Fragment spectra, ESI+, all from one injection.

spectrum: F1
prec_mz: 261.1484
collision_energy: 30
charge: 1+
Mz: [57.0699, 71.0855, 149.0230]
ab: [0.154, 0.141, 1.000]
annotation: ["C4H9+", "C5H11+", "C8H5O3+"]
Annotation: Ion formula C16H21O3+; adduct and structure open. Likely class: Benzene and substituted derivatives. Estimated probability 1.00. Elutes at 28.1 min.

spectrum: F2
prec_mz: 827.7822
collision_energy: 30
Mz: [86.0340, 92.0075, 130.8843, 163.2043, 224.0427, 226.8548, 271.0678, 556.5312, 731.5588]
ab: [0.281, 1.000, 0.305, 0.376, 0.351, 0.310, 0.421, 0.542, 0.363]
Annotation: Not annotated. Elutes at 27.9 min.

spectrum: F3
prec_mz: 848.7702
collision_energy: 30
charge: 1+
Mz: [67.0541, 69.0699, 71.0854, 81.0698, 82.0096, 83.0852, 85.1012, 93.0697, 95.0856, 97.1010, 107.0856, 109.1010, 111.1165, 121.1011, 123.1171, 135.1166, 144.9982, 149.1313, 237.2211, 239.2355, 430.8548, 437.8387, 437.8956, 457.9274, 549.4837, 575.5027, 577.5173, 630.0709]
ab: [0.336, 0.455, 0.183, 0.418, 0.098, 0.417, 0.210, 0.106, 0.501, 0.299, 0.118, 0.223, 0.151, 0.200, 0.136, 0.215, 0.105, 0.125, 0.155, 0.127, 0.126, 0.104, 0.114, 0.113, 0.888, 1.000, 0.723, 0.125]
annotation: ["C5H7+", "C5H9+", "C5H11+", "C6H9+", null, "C6H11+", "C6H13+", "C7H9+", "C7H11+", "C7H13+", "C8H11+", "C8H13+", "C8H15+", "C9H13+", "C9H15+", "C10H15+", null, "C11H17+", "C16H29O+", "C16H31O+", null, null, null, null, null, "C37H67O4+", "C37H69O4+", null]
Annotation: triacylglycerol; TG 50:2; C53H98O6; [M+NH4]+. Sum composition; the individual chains are not resolved. Elutes at 28.2 min.

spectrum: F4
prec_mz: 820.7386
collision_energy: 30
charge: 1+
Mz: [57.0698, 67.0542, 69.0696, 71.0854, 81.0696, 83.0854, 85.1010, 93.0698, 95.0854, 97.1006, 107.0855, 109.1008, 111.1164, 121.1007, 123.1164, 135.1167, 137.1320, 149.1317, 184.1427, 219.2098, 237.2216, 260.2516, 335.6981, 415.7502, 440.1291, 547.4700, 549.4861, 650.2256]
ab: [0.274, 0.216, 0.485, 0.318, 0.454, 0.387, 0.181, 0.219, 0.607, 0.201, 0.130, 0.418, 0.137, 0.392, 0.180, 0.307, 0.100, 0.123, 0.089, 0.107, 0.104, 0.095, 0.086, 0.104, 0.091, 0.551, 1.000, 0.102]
annotation: ["C4H9+", "C5H7+", "C5H9+", "C5H11+", "C6H9+", "C6H11+", "C6H13+", "C7H9+", "C7H11+", "C7H13+", "C8H11+", "C8H13+", "C8H15+", "C9H13+", "C9H15+", "C10H15+", "C10H17+", "C11H17+", null, "C16H27+", "C16H29O+", null, null, null, null, "C35H63O4+", "C35H65O4+", null]
Annotation: Level 3: TG 48:2 | C51H94O6 | [M+NH4]+. Sum composition; the individual chains are not resolved. Elutes at 27.9 min.

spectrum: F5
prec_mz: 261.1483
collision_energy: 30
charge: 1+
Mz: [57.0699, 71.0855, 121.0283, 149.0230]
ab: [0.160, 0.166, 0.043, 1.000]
annotation: ["C4H9+", "C5H11+", "C7H5O2+", "C8H5O3+"]
Annotation: Ion formula C16H21O3+; adduct and structure open. Likely class: Benzene and substituted derivatives. Estimated probability 1.00. Elutes at 27.9 min.

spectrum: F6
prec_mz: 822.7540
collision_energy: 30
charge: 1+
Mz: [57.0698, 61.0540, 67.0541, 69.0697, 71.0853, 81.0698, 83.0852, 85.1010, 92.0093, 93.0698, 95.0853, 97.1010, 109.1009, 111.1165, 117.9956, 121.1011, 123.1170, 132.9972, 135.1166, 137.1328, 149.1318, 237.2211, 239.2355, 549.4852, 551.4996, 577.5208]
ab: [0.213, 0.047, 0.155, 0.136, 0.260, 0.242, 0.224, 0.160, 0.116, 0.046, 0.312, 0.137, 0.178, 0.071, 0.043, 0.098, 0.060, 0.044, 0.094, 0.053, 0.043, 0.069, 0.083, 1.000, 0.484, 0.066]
annotation: ["C4H9+", null, "C5H7+", "C5H9+", "C5H11+", "C6H9+", "C6H11+", "C6H13+", null, "C7H9+", "C7H11+", "C7H13+", "C8H13+", "C8H15+", null, "C9H13+", "C9H15+", null, "C10H15+", "C10H17+", "C11H17+", "C16H29O+", "C16H31O+", "C35H65O4+", null, null]
Annotation: triacylglycerol; TG 48:1; C51H96O6; [M+NH4]+. Elutes at 28.0 min.

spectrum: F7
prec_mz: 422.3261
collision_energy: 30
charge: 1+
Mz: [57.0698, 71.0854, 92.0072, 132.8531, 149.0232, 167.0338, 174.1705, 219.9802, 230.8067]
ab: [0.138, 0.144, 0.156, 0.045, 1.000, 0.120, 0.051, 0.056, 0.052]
annotation: ["C4H9+", "C5H11+", null, null, "C8H5O3+", "C8H7O4+", null, null, null]
Annotation: Ion C25H44NO4+, likely [M+NH4]+ of C25H40O4; structure open. Likely class: Benzene and substituted derivatives. Estimated probability 0.92. Elutes at 28.1 min.

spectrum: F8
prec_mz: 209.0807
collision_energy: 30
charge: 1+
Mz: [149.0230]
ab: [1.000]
annotation: ["C8H5O3+"]
Annotation: Ion C11H13O4+, likely [M+H]+ of C11H12O4; structure open. Likely class: Benzene and substituted derivatives. Estimated probability 1.00. Elutes at 28.0 min.
Ranked candidates for C11H12O4 [M+H]+: 2-propoxycarbonylbenzoic acid, CCCOC(=O)c1ccccc1C(=O)O: 0.27; not listed: 0.73

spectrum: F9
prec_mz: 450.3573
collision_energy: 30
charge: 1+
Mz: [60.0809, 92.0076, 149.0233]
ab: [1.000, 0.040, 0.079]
annotation: ["C3H10N+", null, "C8H5O3+"]
Annotation: Ion formula C27H48NO4+; adduct and structure open. Estimated probability 0.97. Elutes at 27.9 min.

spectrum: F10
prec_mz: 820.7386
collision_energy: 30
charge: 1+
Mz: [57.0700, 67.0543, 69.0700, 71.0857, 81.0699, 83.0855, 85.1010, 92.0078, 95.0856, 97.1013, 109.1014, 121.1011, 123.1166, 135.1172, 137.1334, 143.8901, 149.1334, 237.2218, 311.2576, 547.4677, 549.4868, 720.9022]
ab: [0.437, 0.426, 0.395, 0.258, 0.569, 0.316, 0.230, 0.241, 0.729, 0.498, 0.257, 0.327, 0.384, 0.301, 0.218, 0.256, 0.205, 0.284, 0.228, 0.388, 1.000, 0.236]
annotation: ["C4H9+", "C5H7+", "C5H9+", "C5H11+", "C6H9+", "C6H11+", "C6H13+", null, "C7H11+", "C7H13+", "C8H13+", "C9H13+", "C9H15+", "C10H15+", null, null, null, null, "C19H35O3+", null, "C35H65O4+", null]
Annotation: Lipid: TG 48:2 (C51H94O6, [M+NH4]+). Sum composition; the individual chains are not resolved. Elutes at 28.2 min.

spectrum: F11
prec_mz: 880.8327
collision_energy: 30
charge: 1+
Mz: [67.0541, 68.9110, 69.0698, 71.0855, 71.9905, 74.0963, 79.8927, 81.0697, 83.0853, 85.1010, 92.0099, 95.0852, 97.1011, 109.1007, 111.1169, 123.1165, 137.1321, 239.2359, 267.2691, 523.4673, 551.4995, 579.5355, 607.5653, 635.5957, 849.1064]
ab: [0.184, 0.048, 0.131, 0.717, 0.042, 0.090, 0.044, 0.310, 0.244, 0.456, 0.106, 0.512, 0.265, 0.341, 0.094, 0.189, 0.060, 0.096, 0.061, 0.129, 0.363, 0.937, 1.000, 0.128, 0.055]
annotation: ["C5H7+", null, "C5H9+", "C5H11+", null, "C4H12N+", null, "C6H9+", "C6H11+", "C6H13+", null, "C7H11+", "C7H13+", "C8H13+", "C8H15+", "C9H15+", "C10H17+", "C16H31O+", null, null, null, null, "C39H75O4+", "C41H79O4+", null]
Annotation: triacylglycerol; TG 52:0; C55H106O6; [M+NH4]+. Elutes at 28.1 min.

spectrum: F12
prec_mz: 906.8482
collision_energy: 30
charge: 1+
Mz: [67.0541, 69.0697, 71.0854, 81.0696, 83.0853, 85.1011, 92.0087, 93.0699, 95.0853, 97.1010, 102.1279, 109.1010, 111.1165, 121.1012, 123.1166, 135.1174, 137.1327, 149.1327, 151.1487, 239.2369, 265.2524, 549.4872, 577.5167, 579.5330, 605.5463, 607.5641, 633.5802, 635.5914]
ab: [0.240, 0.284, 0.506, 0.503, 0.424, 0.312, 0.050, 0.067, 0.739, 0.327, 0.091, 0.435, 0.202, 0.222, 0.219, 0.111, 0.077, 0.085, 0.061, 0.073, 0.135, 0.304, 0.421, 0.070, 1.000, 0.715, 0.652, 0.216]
annotation: ["C5H7+", "C5H9+", "C5H11+", "C6H9+", "C6H11+", "C6H13+", null, "C7H9+", "C7H11+", "C7H13+", "C6H16N+", "C8H13+", "C8H15+", "C9H13+", "C9H15+", "C10H15+", "C10H17+", "C11H17+", "C11H19+", "C16H31O+", "C18H33O+", "C35H65O4+", "C37H69O4+", "C37H71O4+", null, "C39H75O4+", "C41H77O4+", null]
Annotation: [M+NH4]+ of TG 54:1, C57H108O6 (rule-based lipid annotation). Elutes at 27.9 min.

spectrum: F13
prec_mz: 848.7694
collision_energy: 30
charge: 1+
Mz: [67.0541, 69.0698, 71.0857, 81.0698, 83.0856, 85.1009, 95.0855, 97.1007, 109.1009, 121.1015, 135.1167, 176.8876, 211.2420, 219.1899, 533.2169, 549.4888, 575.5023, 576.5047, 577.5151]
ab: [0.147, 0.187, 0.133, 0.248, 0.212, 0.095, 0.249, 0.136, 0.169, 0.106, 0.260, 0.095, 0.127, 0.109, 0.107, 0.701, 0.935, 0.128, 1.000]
annotation: ["C5H7+", "C5H9+", "C5H11+", "C6H9+", "C6H11+", "C6H13+", "C7H11+", "C7H13+", "C8H13+", "C9H13+", "C10H15+", null, "C15H31+", null, null, null, "C37H67O4+", null, null]
Annotation: Level 3: TG 50:2 | C53H98O6 | [M+NH4]+. Only the total of carbons and double bonds is known. Elutes at 28.0 min.

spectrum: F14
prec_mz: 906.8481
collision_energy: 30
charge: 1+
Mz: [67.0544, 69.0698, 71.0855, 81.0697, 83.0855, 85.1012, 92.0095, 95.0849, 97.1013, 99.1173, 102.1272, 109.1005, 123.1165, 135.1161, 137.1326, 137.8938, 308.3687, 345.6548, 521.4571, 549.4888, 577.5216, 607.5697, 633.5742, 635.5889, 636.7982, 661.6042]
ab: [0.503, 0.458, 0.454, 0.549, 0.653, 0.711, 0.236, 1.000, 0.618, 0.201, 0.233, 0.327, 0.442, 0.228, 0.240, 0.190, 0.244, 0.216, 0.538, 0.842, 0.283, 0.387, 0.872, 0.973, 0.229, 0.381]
annotation: ["C5H7+", "C5H9+", "C5H11+", "C6H9+", "C6H11+", "C6H13+", null, "C7H11+", "C7H13+", "C7H15+", null, "C8H13+", "C9H15+", "C10H15+", "C10H17+", null, null, null, null, null, null, null, null, null, null, null]
Annotation: Ion formula C57H112NO6+; adduct and structure open. Likely class: Glycerolipids. Estimated probability 0.97. Elutes at 28.0 min.

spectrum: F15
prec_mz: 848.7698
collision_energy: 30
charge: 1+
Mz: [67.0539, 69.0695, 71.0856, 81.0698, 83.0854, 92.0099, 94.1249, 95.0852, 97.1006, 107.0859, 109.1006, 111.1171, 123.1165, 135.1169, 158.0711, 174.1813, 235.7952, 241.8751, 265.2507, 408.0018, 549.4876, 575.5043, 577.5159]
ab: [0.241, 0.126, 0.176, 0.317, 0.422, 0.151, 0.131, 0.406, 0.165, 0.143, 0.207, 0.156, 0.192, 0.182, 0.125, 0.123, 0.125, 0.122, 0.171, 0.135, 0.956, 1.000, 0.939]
annotation: ["C5H7+", "C5H9+", "C5H11+", "C6H9+", "C6H11+", null, null, "C7H11+", "C7H13+", "C8H11+", "C8H13+", "C8H15+", "C9H15+", "C10H15+", null, null, null, null, null, null, "C35H65O4+", null, "C37H69O4+"]
Annotation: Level 3: TG 50:2 | C53H98O6 | [M+NH4]+. Elutes at 27.9 min.

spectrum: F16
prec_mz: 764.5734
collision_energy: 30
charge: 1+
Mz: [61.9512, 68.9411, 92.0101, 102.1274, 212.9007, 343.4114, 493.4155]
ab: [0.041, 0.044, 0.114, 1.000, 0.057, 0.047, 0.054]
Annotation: Unknown. Elutes at 28.1 min.

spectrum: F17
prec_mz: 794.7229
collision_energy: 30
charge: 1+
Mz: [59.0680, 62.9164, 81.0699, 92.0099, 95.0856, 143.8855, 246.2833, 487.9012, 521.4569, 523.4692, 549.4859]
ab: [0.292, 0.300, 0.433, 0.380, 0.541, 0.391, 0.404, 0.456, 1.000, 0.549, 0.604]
annotation: [null, null, "C6H9+", null, "C7H11+", null, null, null, "C33H61O4+", "C33H63O4+", "C35H65O4+"]
Annotation: Lipid: TG 46:1 (C49H92O6, [M+NH4]+). Only the total of carbons and double bonds is known. Elutes at 28.1 min.

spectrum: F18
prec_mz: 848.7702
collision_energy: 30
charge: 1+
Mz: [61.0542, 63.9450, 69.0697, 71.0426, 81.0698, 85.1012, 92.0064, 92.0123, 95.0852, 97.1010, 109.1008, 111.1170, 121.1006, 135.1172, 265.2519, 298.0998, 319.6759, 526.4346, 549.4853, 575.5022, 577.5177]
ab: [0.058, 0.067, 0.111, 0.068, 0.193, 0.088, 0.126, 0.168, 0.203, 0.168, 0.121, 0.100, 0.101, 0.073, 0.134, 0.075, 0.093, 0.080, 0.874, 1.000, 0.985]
annotation: [null, null, "C5H9+", null, "C6H9+", "C6H13+", null, null, "C7H11+", "C7H13+", "C8H13+", "C8H15+", "C9H13+", "C10H15+", "C18H33O+", null, null, null, "C35H65O4+", "C37H67O4+", "C37H69O4+"]
Annotation: [M+NH4]+ of TG 50:2, C53H98O6 (rule-based lipid annotation). Only the total of carbons and double bonds is known. Elutes at 28.1 min.

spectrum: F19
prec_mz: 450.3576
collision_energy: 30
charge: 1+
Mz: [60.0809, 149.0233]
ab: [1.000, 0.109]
annotation: ["C3H10N+", "C8H5O3+"]
Annotation: Ion formula C27H48NO4+; adduct and structure open. Estimated probability 0.97. Elutes at 28.1 min.

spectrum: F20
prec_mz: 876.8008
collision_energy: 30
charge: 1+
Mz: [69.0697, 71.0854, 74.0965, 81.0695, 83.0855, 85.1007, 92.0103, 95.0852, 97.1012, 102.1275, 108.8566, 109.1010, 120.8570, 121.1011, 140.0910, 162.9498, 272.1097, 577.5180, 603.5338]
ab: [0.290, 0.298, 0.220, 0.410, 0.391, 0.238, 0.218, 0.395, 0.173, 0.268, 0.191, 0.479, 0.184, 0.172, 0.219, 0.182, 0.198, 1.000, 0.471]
annotation: ["C5H9+", "C5H11+", null, "C6H9+", "C6H11+", "C6H13+", null, "C7H11+", "C7H13+", null, null, "C8H13+", null, "C9H13+", null, null, null, "C37H69O4+", "C39H71O4+"]
Annotation: Ion formula C55H106NO6+; adduct and structure open. Likely class: Glycerolipids. Estimated probability 1.00. Elutes at 28.0 min.

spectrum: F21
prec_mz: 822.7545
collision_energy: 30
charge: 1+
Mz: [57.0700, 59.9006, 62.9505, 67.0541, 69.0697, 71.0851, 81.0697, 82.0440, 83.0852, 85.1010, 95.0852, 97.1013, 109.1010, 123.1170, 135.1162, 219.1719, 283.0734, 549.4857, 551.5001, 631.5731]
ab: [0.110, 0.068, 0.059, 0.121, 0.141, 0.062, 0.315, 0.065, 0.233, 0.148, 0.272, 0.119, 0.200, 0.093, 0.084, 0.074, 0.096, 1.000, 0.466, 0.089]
annotation: ["C4H9+", null, null, "C5H7+", "C5H9+", "C5H11+", "C6H9+", null, "C6H11+", "C6H13+", "C7H11+", "C7H13+", "C8H13+", "C9H15+", "C10H15+", null, null, "C35H65O4+", null, null]
Annotation: [M+NH4]+ of TG 48:1, C51H96O6 (rule-based lipid annotation). Elutes at 28.1 min.

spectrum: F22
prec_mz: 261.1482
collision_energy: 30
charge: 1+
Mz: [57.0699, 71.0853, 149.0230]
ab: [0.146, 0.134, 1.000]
annotation: ["C4H9+", "C5H11+", "C8H5O3+"]
Annotation: Ion formula C16H21O3+; adduct and structure open. Likely class: Benzene and substituted derivatives. Estimated probability 1.00. Elutes at 28.0 min.

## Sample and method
Source: Mus musculus
Instrument: Thermo Q Exactive Orbitrap
Sample: material: differentiated adipocytes (cultured cells); time: 96 h; treatment: iso-FA 16:0[D7] tracer; dose: 100 uM; strain: 3T3-L1; genotype: Bckdha knockout; cobalamin: 500 nM
Study: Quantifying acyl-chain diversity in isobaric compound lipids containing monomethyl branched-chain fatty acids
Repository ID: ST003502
